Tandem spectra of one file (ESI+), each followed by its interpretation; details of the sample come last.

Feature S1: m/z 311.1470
93.069:18[C7H9+] 97.028:8[C5H5O2+] 107.084:25[C8H11+] 121.100:61[C9H13+] 122.102:14 127.037:17[C6H7O3+] 145.048:11[C6H9O4+] 149.094:100[C10H13O+] 150.096:15 167.093:10 167.105:11[C10H15O2+] 293.136:28[C16H21O5+ (loss of H2O)] 309.129:9 311.149:38[C16H23O6+ (precursor)]
-> Composition C16H23O6+; not identified further. It comes off at 3.1 min.

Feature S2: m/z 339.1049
91.053:100[C7H7+] 92.058:10 99.043:21[C5H7O2+] 109.026:14[C6H5O2+] 127.038:75[C6H7O3+] 129.021:8 181.057:16 199.061:9 231.049:73[C9H11O7+] 242.908:8 319.086:9 321.093:10[C16H17O7+ (loss of H2O)] 337.104:38 337.154:11
-> Composition C16H19O8+; not identified further. It comes off at 2.2 min.
Ranked candidates for C16H20O9 [M+H-H2O]+: O=C(O)CC(=O)OCC1OC(OCc2ccccc2)C(O)C(O)C1O 30% | not listed 70%

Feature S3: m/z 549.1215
207.063:7[C11H11O4+] 298.045:10 313.069:36[C17H13O6+] 314.076:9 325.071:8[C11H17O11+] 328.053:19 343.078:66[C18H15O7+] 344.085:12 345.082:8 367.083:8[C13H19O12+] 373.094:9 409.094:11 469.105:10[C24H21O10+ (loss of CH4O4)] 549.125:100[C25H25O14+ (precursor)]
-> C25H25O14+; most likely C25H24O14 as [M+H]+. No structure assigned. It comes off at 2.7 min.

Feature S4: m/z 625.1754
325.068:12[C18H13O6+] 355.082:22[C12H19O12+] 367.079:15[C20H15O7+] 385.090:14[C20H17O8+] 409.090:18 439.104:8[C16H23O14+] 451.101:10[C17H23O14+] 469.113:12[C17H25O15+] 487.124:20 505.131:14[C24H25O12+] 589.151:8[C28H29O14+ (loss of 2 H2O)] 607.163:42[C28H31O15+ (loss of H2O)] 608.167:12 625.176:100[C28H33O16+ (precursor)]
-> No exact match. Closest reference: 5,7-dihydroxy-3-(4-hydroxyphenyl)-6,8-bis[3,4,5-trihydroxy-6-(hydroxymethyl)oxan-2-yl]chromen-4-one, O=c1c(-c2ccc(O)cc2)coc2c(C3OC(CO)C(O)C(O)C3O)c(O)c(C3OC(CO)C(O)C(O)C3O)c(O)c12 ([M+H]+ 595.1657), shifted by +30.0106 (+CH2O). Likely C28H32O16, observed as [M+H]+. The scaffold is a hypothesis. It comes off at 1.9 min.

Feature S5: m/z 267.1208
128.061:5 129.072:4 159.077:7 161.096:3 187.075:10[C12H11O2+ (loss of C2H8O3)] 189.090:3 204.079:7 215.049:4 216.077:3 219.096:4 231.100:6[C14H15O3+ (loss of 2 H2O)] 249.110:100[C14H17O4+ (loss of H2O)] 250.087:3 250.117:11
-> C14H19O5+; most likely C14H18O5 as [M+H]+. No structure assigned. It comes off at 2.2 min.

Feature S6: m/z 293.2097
81.070:10[C6H9+] 83.050:6[C5H7O+] 83.087:7 109.098:5 133.104:7 145.099:6[C11H13+] 159.108:6 251.065:9 257.189:6[C18H25O+ (loss of 2 H2O)] 260.909:5 275.160:6 275.199:100[C18H27O2+ (loss of H2O)] 276.202:10 293.209:68[C18H29O3+ (precursor)]
-> Composition C18H29O3+; not identified further. It comes off at 6.5 min.

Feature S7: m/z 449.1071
115.058:14 183.079:15[C13H11O+] 299.055:68[C16H11O6+] 300.060:19 311.046:13 325.070:18[C18H13O6+] 329.064:50[C17H13O7+] 330.081:21 340.028:14 353.064:47[C19H13O7+ (loss of C2H8O4)] 377.061:16[C21H13O7+ (loss of H8O4)] 383.066:13 431.096:37[C21H19O10+ (loss of H2O)] 449.108:100[C21H21O11+ (precursor)]
-> Composition C21H21O11+; not identified further. It comes off at 2.1 min.

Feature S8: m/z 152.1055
121.063:91[C8H9O+ (loss of CH5N)] 122.063:4 152.105:100[C9H14NO+ (precursor)]
-> Composition C9H14NO+; not identified further. It comes off at 0.6 min.

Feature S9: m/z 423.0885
153.054:3[C8H9O3+] 161.994:2 175.038:2[C10H7O3+] 185.038:2 188.066:2 193.046:2[C8H10NaO4+] 227.052:3 242.113:4 260.127:2 271.041:5 337.082:7 379.099:23[C16H20NaO9+ (loss of CO2)] 380.099:3 423.088:100[C17H20NaO11+ (precursor)]
-> C17H20NaO11+; most likely C17H20O11 as [M+Na]+. No structure assigned. It comes off at 2.5 min.

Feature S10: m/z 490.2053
121.062:10 136.074:5[C8H10NO+] 145.028:14[C9H5O2+] 145.051:10 163.084:5 177.053:37[C10H9O3+] 207.060:7 227.162:10[C13H23O3+] 328.109:6 328.152:100[C19H22NO4+] 329.159:15 487.208:6 488.186:7 490.207:98[C25H32NO9+ (precursor)]
-> C25H32NO9+; most likely C25H31NO9 as [M+H]+. No structure assigned. It comes off at 2.7 min.

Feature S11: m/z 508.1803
177.052:5[C10H9O3+] 188.068:15[C11H10NO2+] 207.064:4[C11H11O4+] 210.091:9[C14H12NO+] 242.116:85[C15H16NO2+] 243.116:13[C19H15+] 260.127:41[C15H18NO3+] 261.132:6 281.077:4[C17H13O4+] 326.139:4[C19H20NO4+] 505.220:3 508.182:100[C24H30NO11+ (precursor)]
-> C24H30NO11+; most likely C24H29NO11 as [M+H]+. No structure assigned. It comes off at 2.1 min.

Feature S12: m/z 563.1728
147.044:9[C9H7O2+] 175.037:13[C10H7O3+] 176.037:4 177.052:14[C10H9O3+] 207.064:100[C11H11O4+] 208.064:9 209.071:3 237.029:3 257.082:18 258.079:5 351.111:8 359.220:3 369.119:14 419.147:3
-> C27H31O13+; most likely C27H30O13 as [M+H]+. No structure assigned. It comes off at 3.4 min.

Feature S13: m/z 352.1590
85.027:45[C4H5O2+] 105.017:37[C3H5O4+] 111.079:23[C7H11O+] 127.038:65[C6H7O3+] 145.048:83[C6H9O4+] 153.088:18 195.104:17 207.063:22[C11H11O4+] 213.043:17 231.048:66 249.059:100[C9H13O8+] 299.108:35[C14H19O7+ (loss of 2 H2O + NH3)] 305.089:21 352.158:60[C14H26NO9+ (precursor)]
-> C14H26NO9+; most likely C14H22O9 as [M+NH4]+. No structure assigned. It comes off at 2.0 min.
Ranked candidates for C14H22O9 [M+NH4]+: CC(C)=CCOC1OC(COC(=O)CC(=O)O)C(O)C(O)C1O (in silico) 8% | C=CC(C)(C)OC1OC(COC(=O)CC(=O)O)C(O)C(O)C1O (in silico) 3% | not listed 89%

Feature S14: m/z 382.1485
136.057:13 147.042:13[C9H7O2+] 151.037:13[C8H7O3+] 162.077:11 174.059:12 202.086:45[C12H12NO2+] 203.096:12 220.096:100[C12H14NO3+] 221.103:21 252.075:18 282.011:13 306.720:11 380.157:23 382.150:67[C18H24NO8+ (precursor)]
-> Composition C18H24NO8+; not identified further. Another ion of the same compound would help confirm this. It comes off at 1.3 min.

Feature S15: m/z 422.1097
121.024:4 143.015:7[C6H7O2S+] 145.054:4 171.010:100[C7H7O3S+] 172.017:10 172.042:5[C7H10NO2S+] 242.026:4 242.050:5[C6H12NO9+] 260.057:68[C10H14NO5S+] 261.058:4 339.383:4 343.043:4[C14H15O8S+ (loss of C2H9NO2)] 406.109:6 422.112:30[C16H24NO10S+ (precursor)]
-> C16H24NO10S+; most likely C16H23NO10S as [M+H]+. No structure assigned. It comes off at 0.7 min.

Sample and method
Source: Citrus sinensis
Acquired on: maXis 4G
Preparation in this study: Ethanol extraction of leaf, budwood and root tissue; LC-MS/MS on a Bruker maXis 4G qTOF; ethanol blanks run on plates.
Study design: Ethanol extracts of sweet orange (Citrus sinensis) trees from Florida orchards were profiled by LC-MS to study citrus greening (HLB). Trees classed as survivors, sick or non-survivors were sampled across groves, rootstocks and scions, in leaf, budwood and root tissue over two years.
Health: Survivor
Strain: Parson Brown scion
Extract: ethanol
Disease rating: 2.5
Genotype: rootstock Sour Orange
Setting: orchard grove
Material: Budwood
Title: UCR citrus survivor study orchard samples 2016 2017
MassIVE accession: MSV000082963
